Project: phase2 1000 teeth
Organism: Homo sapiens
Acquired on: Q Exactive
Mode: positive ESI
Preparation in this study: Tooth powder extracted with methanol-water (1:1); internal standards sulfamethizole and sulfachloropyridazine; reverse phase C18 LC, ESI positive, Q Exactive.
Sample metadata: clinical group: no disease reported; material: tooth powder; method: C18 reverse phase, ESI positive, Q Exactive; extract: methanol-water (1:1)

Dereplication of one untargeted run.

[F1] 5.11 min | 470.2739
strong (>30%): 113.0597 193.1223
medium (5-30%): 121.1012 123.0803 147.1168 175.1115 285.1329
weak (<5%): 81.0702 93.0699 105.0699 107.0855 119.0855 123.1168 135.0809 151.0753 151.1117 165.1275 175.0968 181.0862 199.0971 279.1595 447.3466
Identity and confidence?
Assigned ions: 193.1223 C12H17O2+, 113.0597 C6H9O2+. Likely formula C24H36O8 ([M+NH4]+, ion C24H40NO8+). Estimated probability 0.95.

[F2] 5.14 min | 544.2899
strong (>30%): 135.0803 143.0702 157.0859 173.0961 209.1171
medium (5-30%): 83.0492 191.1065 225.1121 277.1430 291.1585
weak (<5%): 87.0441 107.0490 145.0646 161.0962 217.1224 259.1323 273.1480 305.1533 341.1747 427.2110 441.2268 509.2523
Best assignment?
Main product ions: 173.0961 C12H13O+, 157.0859 C8H13O3+, 143.0702 C7H11O3+. Likely formula C30H38O8 ([M+NH4]+, ion C30H42NO8+). Estimated probability 1.00.
Candidates for C30H38O8 [M+NH4]+, with the chance of each: C=C(C)C(=O)OCC(O)COc1ccc(C(C)(C)c2ccc(OCC(O)COC(=O)C(=C)CC)cc2)cc1 (in silico) 13% | not listed 87%

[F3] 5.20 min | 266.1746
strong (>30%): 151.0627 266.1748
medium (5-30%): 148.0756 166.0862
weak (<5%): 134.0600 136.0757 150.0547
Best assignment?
Fragment formulas: 166.0862 C9H12NO2+, 148.0756 C9H10NO+. Likely formula C15H23NO3 ([M+H]+, ion C15H24NO3+). Likely class: Benzene and substituted derivatives. Estimated probability 1.00.
Candidates for C15H23NO3 [M+H]+, with the chance of each: 2-butoxyethyl 4-(dimethylamino)benzoate, CCCCOCCOC(=O)c1ccc(N(C)C)cc1 46% | 6-hydroxyhexyl 4-(dimethylamino)benzoate, CN(C)c1ccc(C(=O)OCCCCCCO)cc1 23% | not listed 31%

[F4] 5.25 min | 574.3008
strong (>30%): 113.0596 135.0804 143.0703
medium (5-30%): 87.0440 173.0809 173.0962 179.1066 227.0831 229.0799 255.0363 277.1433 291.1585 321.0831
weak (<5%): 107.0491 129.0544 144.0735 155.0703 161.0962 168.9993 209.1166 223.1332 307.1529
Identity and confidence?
Fragment formulas: 291.1585 C17H23O4+, 173.0962 C12H13O+, 173.0809 C8H13O4+, 143.0703 C7H11O3+, 135.0804 C9H11O+, 113.0596 C6H9O2+. Ion formula C31H44NO9+; adduct and structure open. Estimated probability 0.99.

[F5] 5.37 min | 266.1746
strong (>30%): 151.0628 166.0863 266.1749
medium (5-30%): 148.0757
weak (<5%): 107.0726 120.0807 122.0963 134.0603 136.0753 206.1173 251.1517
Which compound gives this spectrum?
Main product ions: 166.0863 C9H12NO2+, 148.0757 C9H10NO+. Likely formula C15H23NO3 ([M+H]+, ion C15H24NO3+). Likely class: Benzene and substituted derivatives. Estimated probability 1.00.
Candidates for C15H23NO3 [M+H]+, with the chance of each: 2-butoxyethyl 4-(dimethylamino)benzoate, CCCCOCCOC(=O)c1ccc(N(C)C)cc1 46% | 6-hydroxyhexyl 4-(dimethylamino)benzoate, CN(C)c1ccc(C(=O)OCCCCCCO)cc1 23% | not listed 31%

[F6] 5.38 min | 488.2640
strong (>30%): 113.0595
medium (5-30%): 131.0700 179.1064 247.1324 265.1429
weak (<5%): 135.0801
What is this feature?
Ion formula C27H38NO7+; adduct and structure open. Likely class: Benzene and substituted derivatives. Estimated probability 0.99.

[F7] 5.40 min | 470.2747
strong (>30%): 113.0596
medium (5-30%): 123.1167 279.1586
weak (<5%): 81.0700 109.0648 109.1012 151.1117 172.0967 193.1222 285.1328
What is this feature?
Main product ions: 279.1586 C16H23O4+, 151.1117 C10H15O+, 123.1167 C9H15+, 113.0596 C6H9O2+. Likely formula C24H36O8 ([M+NH4]+, ion C24H40NO8+). Estimated probability 0.92.

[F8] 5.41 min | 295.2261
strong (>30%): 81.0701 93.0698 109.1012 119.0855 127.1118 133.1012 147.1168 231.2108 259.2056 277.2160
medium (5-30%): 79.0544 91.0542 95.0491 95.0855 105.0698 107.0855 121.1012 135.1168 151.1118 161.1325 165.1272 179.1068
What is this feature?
Peaks explained: 277.2160 C18H29O2+, 133.1012 C10H13+. Ion formula C18H31O3+; adduct and structure open. Estimated probability 1.00.

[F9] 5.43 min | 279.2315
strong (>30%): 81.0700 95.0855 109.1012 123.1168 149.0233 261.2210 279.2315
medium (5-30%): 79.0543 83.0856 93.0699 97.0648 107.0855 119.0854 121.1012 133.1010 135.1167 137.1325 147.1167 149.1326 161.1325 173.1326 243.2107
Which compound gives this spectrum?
Assigned ions: 95.0855 C7H11+, 81.0700 C6H9+. Ion formula C18H31O2+; adduct and structure open. Estimated probability 1.00.

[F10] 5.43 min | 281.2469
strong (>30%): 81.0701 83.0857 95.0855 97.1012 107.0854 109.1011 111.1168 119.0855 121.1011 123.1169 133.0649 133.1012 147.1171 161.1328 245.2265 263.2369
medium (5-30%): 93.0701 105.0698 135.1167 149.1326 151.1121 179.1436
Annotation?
Main product ions: 245.2265 C18H29+, 97.1012 C7H13+, 83.0857 C6H11+. Ion formula C18H33O2+; adduct and structure open. Likely class: Fatty Acyls. Estimated probability 1.00.

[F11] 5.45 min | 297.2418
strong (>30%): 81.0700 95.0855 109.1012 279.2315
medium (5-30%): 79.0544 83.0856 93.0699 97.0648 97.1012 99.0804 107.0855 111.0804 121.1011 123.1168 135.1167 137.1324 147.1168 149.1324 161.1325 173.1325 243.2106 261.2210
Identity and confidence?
Fragment formulas: 279.2315 C18H31O2+, 95.0855 C7H11+, 81.0700 C6H9+. Ion formula C18H33O3+; adduct and structure open. Estimated probability 1.00.

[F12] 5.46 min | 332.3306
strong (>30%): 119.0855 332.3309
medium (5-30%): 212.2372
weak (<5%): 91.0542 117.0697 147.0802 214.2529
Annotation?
Assigned ions: 212.2372 C14H30N+, 119.0855 C9H11+, 91.0542 C7H7+. Ion formula C23H42N+; adduct and structure open. Likely class: Benzene and substituted derivatives. Estimated probability 1.00.
